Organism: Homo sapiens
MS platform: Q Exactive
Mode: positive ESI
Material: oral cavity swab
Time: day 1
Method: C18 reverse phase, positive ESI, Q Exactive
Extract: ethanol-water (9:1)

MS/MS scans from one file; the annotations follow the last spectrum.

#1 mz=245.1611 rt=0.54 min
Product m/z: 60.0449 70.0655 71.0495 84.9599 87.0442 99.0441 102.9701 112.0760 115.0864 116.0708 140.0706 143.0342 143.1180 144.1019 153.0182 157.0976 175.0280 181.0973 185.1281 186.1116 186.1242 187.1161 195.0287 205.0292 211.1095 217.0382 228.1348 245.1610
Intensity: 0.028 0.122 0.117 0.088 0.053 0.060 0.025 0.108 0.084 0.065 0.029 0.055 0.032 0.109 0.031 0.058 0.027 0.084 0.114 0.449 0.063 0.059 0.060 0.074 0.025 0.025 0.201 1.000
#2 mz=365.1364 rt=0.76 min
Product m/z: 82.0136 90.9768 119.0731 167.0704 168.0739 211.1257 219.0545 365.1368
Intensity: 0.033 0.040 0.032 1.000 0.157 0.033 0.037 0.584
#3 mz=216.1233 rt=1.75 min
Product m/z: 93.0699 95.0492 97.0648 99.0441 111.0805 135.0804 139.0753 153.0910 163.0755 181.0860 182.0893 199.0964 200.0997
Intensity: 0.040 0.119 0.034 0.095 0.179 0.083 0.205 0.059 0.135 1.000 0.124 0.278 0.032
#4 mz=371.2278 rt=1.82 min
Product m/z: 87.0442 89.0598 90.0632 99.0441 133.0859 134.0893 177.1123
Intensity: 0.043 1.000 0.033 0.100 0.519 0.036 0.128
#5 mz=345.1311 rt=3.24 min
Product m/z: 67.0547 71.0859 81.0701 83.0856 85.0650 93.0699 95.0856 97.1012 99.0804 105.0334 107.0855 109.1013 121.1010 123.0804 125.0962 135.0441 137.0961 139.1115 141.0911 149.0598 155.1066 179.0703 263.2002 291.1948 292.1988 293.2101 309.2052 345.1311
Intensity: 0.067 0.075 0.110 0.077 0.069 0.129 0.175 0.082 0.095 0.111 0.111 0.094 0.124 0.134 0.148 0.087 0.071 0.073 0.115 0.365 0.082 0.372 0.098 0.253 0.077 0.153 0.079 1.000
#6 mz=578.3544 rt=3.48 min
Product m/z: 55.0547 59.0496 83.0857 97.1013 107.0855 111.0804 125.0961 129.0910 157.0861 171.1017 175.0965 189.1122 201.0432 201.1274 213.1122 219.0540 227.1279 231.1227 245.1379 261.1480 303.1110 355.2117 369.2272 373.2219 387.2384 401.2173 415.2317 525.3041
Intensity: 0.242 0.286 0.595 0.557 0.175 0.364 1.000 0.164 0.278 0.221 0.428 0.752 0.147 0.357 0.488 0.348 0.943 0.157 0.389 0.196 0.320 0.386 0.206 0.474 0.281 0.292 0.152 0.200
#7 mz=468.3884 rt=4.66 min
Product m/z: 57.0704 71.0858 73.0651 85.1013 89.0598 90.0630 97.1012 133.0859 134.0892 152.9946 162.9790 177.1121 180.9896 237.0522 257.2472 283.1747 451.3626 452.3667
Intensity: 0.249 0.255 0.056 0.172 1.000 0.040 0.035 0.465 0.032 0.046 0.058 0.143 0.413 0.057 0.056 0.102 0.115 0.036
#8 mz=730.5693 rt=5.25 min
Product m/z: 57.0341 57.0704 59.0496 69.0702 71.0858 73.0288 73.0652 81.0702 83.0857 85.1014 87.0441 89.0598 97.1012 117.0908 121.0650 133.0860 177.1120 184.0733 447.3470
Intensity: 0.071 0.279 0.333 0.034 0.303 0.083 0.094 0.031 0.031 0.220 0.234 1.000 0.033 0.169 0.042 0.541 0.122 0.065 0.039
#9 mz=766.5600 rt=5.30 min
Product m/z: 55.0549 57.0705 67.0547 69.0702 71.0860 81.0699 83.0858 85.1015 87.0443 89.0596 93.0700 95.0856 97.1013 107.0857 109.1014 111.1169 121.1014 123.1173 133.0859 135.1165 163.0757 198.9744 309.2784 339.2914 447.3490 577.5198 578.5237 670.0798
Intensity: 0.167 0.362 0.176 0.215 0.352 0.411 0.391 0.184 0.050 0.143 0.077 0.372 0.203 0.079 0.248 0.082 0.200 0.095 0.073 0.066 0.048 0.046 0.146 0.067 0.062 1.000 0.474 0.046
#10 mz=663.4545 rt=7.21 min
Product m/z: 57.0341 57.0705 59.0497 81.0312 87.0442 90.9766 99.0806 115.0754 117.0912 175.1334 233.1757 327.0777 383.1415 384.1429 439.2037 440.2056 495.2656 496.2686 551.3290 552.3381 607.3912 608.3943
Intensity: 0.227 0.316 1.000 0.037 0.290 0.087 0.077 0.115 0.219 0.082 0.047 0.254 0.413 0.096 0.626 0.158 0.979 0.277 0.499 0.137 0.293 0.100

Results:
1 (245.1611): Likely formula C10H20N4O3 ([M+H]+, ion C10H21N4O3+). Likely class: Carboxylic acids and derivatives.
Chance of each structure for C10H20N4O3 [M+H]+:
  CCOC(=O)C(CCCN=C(N)N)NC(C)=O, p=15%
  something else, p=85%
Fragment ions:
  60.0449 = C2H6NO+
  70.0655 = C4H8N+
  71.0495 = C4H7O+
  87.0442 = C4H7O2+
  99.0441 = C5H7O2+
  112.0760 = C6H10NO+
  115.0864 = C5H11N2O+
  116.0708 = C5H10NO2+
  140.0706 = C7H10NO2+
  143.1180 = C7H15N2O+
  144.1019 = C7H14NO2+
  157.0976 = C7H13N2O2+
  181.0973 = C9H13N2O2+
  185.1281 = C9H17N2O2+
  186.1116 = C9H16NO3+
  186.1242 = C8H16N3O2+
  228.1348 = C10H18N3O3+
  245.1610 = C10H21N4O3+ (precursor)
2 (365.1364): Composition C20H22NaO5+; not identified further. This ion alone may not settle the call.
Fragment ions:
  167.0704 = C9H11O3+
  365.1368 = C20H22NaO5+ (precursor)
3 (216.1233): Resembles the [M+CH3CN+H]+ spectrum of methyl 3,4,5-trihydroxycyclohexene-1-carboxylate (COC(=O)C1=CC(O)C(O)C(O)C1, m/z 230.1023); the precursor differs by +H2 -O. Ion C10H18NO4+, neutral C8H14O4. Treat the relationship as a lead only.
Fragment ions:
  93.0699 = C7H9+
  97.0648 = C6H9O+
  111.0805 = C7H11O+
  135.0804 = C9H11O+
  139.0753 = C8H11O2+
  153.0910 = C9H13O2+
  163.0755 = C10H11O2+
  181.0860 = C10H13O3+
  199.0964 = C10H15O4+
4 (371.2278): Composition C16H35O9+; not identified further. Likely class: Organooxygen compounds.
Fragment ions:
  87.0442 = C4H7O2+
  89.0598 = C4H9O2+
  99.0441 = C5H7O2+
  133.0859 = C6H13O3+
  177.1123 = C8H17O4+
5 (345.1311): Composition C17H22NaO6+; not identified further. This ion alone may not settle the call.
Fragment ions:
  67.0547 = C5H7+
  71.0859 = C5H11+
  81.0701 = C6H9+
  83.0856 = C6H11+
  85.0650 = C5H9O+
  93.0699 = C7H9+
  95.0856 = C7H11+
  97.1012 = C7H13+
  99.0804 = C6H11O+
  105.0334 = C7H5O+
  107.0855 = C8H11+
  109.1013 = C8H13+
  121.1010 = C9H13+
  123.0804 = C8H11O+
  125.0962 = C8H13O+
  135.0441 = C8H7O2+
  137.0961 = C9H13O+
  139.1115 = C9H15O+
  141.0911 = C8H13O2+
  149.0598 = C9H9O2+
  155.1066 = C9H15O2+
  179.0703 = C10H11O3+
  345.1311 = C17H22NaO6+ (precursor)
6 (578.3544): Composition C28H52NO11+; not identified further. Likely class: Glycerolipids.
Fragment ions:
  55.0547 = C4H7+
  59.0496 = C3H7O+
  83.0857 = C6H11+
  97.1013 = C7H13+
  107.0855 = C8H11+
  111.0804 = C7H11O+
  125.0961 = C8H13O+
  129.0910 = C7H13O2+
  157.0861 = C8H13O3+
  171.1017 = C9H15O3+
  175.0965 = C8H15O4+
  189.1122 = C9H17O4+
  201.0432 = C11H7NO3+•
  201.1274 = C14H17O+
  213.1122 = C11H17O4+
  227.1279 = C12H19O4+
  231.1227 = C11H19O5+
  245.1379 = C12H21O5+
  261.1480 = C16H21O3+
  303.1110 = C16H17NO5+•
  355.2117 = C19H31O6+
  369.2272 = C20H33O6+
  373.2219 = C19H33O7+
  387.2384 = C20H35O7+
  401.2173 = C20H33O8+
  415.2317 = C21H35O8+
  525.3041 = C28H45O9+
7 (468.3884): Likely formula C24H50O7 ([M+NH4]+, ion C24H54NO7+). Likely class: Organooxygen compounds.
Chance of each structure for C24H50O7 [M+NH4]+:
  Hexaethylene glycol monododecyl ether, CCCCCCCCCCCCOCCOCCOCCOCCOCCOCCO, p=44%
  something else, p=56%
Fragment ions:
  57.0704 = C4H9+
  71.0858 = C5H11+
  73.0651 = C4H9O+
  85.1013 = C6H13+
  257.2472 = C16H33O2+
  283.1747 = C12H27O7+
  451.3626 = C24H51O7+
8 (730.5693): Likely formula C37H76O12 ([M+NH4]+, ion C37H80NO12+). Likely class: Organooxygen compounds.
Chance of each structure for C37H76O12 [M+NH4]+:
  CCCCCCCCCCCCCCCOCCOCCOCCOCCOCCOCCOCCOCCOCCOCCOCCO, p=30%
  something else, p=70%
Fragment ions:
  57.0341 = C3H5O+
  57.0704 = C4H9+
  59.0496 = C3H7O+
  71.0858 = C5H11+
  73.0288 = C3H5O2+
  73.0652 = C4H9O+
  85.1014 = C6H13+
  87.0441 = C4H7O2+
  89.0598 = C4H9O2+
  117.0908 = C6H13O2+
  121.0650 = C8H9O+
  133.0860 = C6H13O3+
  177.1120 = C8H17O4+
9 (766.5600): Fragments are those of a phosphatidylglycerol (or its isomer BMP). Mass fits PG 34:1, C40H77O10P, as [M+NH4]+. Only the total of carbons and double bonds is known.
Fragment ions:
  55.0549 = C4H7+
  57.0705 = C4H9+
  67.0547 = C5H7+
  69.0702 = C5H9+
  71.0860 = C5H11+
  81.0699 = C6H9+
  83.0858 = C6H11+
  85.1015 = C6H13+
  87.0443 = C4H7O2+
  93.0700 = C7H9+
  95.0856 = C7H11+
  97.1013 = C7H13+
  107.0857 = C8H11+
  109.1014 = C8H13+
  111.1169 = C8H15+
  121.1014 = C9H13+
  123.1173 = C9H15+
  135.1165 = C10H15+
  163.0757 = C10H11O2+
  309.2784 = C20H37O2+
  577.5198 = C37H69O4+
10 (663.4545): Formula C42H63O4P ([M+H]+), rings plus double bonds: 12. No structure assigned.
Fragment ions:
  57.0341 = C3H5O+
  57.0705 = C4H9+
  59.0497 = C3H7O+
  99.0806 = C6H11O+
  327.0777 = C18H16O4P+
  383.1415 = C22H24O4P+
  439.2037 = C26H32O4P+
  495.2656 = C30H40O4P+
  551.3290 = C34H48O4P+
  552.3381 = C34H49O4P+•
  607.3912 = C38H56O4P+
